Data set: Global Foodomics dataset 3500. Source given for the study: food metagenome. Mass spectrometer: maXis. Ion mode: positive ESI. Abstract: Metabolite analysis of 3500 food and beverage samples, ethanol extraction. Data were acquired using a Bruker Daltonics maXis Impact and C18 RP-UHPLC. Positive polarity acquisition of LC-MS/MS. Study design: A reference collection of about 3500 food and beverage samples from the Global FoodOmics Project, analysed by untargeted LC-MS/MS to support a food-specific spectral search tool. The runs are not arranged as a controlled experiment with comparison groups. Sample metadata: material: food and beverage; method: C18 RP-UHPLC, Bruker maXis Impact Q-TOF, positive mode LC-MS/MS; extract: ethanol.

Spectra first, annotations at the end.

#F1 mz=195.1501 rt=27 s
91.055 [17] C7H7+ | 97.078 [17] C5H9N2+ (loss of C6H10O)
105.070 [13] C8H9+ (loss of C3H10N2O) | 107.050 [70] C7H7O+ (loss of C4H12N2)
109.076 [6] | 113.059 [7]
120.082 [24] C8H10N+ (loss of C3H9NO) | 121.077 [28] C7H9N2+ (loss of C4H10O)
122.082 [11] | 123.088 [18]
124.076 [12] C7H10NO+ (loss of C4H9N) | 127.043 [7]
130.067 [11] | 134.080 [6]
135.044 [62] | 135.092 [12] C8H11N2+ (loss of C3H8O)
136.099 [23] C8H12N2+• | 137.108 [160] C8H13N2+ (loss of C3H6O)
148.098 [7] | 163.124 [41] C10H15N2+ (loss of CH4O)
164.129 [11] | 165.137 [7]
166.089 [7] | 176.106 [15]
177.140 [20] C11H17N2+ (loss of H2O) | 178.084 [10]
183.068 [7] | 193.135 [27]
195.150 [999] precursor
#F2 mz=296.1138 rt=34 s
120.082 [61] C8H10N+ | 132.082 [40] C9H10N+
140.077 [37] | 146.059 [37]
148.041 [76] C8H6NO2+ | 158.061 [96] C10H8NO+
159.068 [320] C10H9NO+• | 160.076 [100] C10H10NO+
162.093 [54] C10H12NO+ | 172.077 [276] C11H10NO+
174.055 [328] C10H8NO2+ | 175.063 [199] C10H9NO2+•
176.070 [51] | 182.027 [59]
183.070 [38] | 184.078 [72] C12H10NO+
186.056 [62] C11H8NO2+ | 186.092 [103] C12H12NO+
187.060 [61] | 188.071 [999] C11H10NO2+
189.077 [92] C8H13O5+ | 200.070 [104] C9H12O5+•
204.071 [38] | 212.071 [45] C13H10NO2+ (loss of CH8O4)
214.087 [53] C13H12NO2+ (loss of CH6O4) | 216.064 [47]
218.082 [151] C12H12NO3+ (loss of C2H6O3) | 219.087 [44]
224.071 [266] C14H10NO2+ (loss of H8O4) | 230.079 [66]
237.110 [58] | 242.081 [69]
260.092 [67] C14H14NO4+ (loss of 2 H2O) | 276.087 [125]
278.105 [181] C14H16NO5+ (loss of H2O) | 296.113 [399] precursor
#F3 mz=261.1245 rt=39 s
100.076 [86] C5H10NO+ | 105.070 [65] C8H9+
118.063 [155] | 120.045 [77] C7H6NO+
123.081 [145] C8H11O+ | 132.047 [66]
148.077 [138] C9H10NO+ | 157.077 [767] C10H9N2+
158.061 [175] C10H8NO+ | 158.083 [274]
159.063 [95] | 161.072 [68] C9H9N2O+
162.057 [60] C9H8NO2+ (loss of C5H9NO) | 164.074 [73]
169.083 [108] | 171.090 [61]
171.979 [103] | 180.082 [330] C13H10N+ (loss of CH7NO3)
183.066 [147] | 184.078 [542]
185.081 [150] | 185.110 [275]
186.116 [280] C12H14N2+• | 187.125 [158] C12H15N2+ (loss of C2H2O3)
197.110 [229] C13H13N2+ (loss of CH2O2 + H2O) | 198.092 [570] C13H12NO+ (loss of CH5NO2)
199.094 [61] | 200.063 [82]
212.071 [248] C13H10NO2+ (loss of CH7NO) | 213.103 [383] C13H13N2O+ (loss of CH4O2)
215.117 [515] | 242.088 [70]
243.113 [215] C14H15N2O2+ (loss of H2O) | 243.150 [58]
244.116 [82] | 261.124 [999] precursor
#F4 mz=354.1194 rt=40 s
158.061 [597] C10H8NO+ | 159.065 [74]
160.075 [26] | 170.058 [24]
172.040 [56] C10H6NO2+ | 172.076 [48] C11H10NO+
174.056 [999] C10H8NO2+ | 175.060 [153]
186.056 [454] C11H8NO2+ | 187.058 [61]
188.071 [581] C11H10NO2+ | 189.073 [67]
190.051 [34] | 200.072 [37]
216.066 [34] | 224.073 [49] C14H10NO2+
226.087 [22] | 228.066 [59] C13H10NO3+
240.068 [30] | 254.082 [67] C15H12NO3+
270.077 [71] C15H12NO4+ (loss of CH8O4) | 272.093 [36]
282.076 [41] C16H12NO4+ (loss of H8O4) | 300.088 [62] C16H14NO5+ (loss of 3 H2O)
318.099 [59] C16H16NO6+ (loss of 2 H2O) | 336.106 [26]
354.122 [22] precursor
#F5 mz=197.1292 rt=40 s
82.066 [121] C5H8N+ | 122.085 [79]
151.124 [999] C9H15N2+ (loss of CH2O2) | 152.127 [98]
183.068 [40] | 195.148 [38]
197.129 [224] precursor

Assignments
F1 (195.1501): The ion is C11H19N2O+.
F2 (296.1138): C14H18NO6+; most likely C14H17NO6 as [M+H]+. No structure assigned.
F3 (261.1245): The ion is C14H17N2O3+.
F4 (354.1194): C16H20NO8+; most likely C16H19NO8 as [M+H]+. No structure assigned.
F5 (197.1292): Ion formula probably C10H17N2O2+. This ion alone may not settle the call.
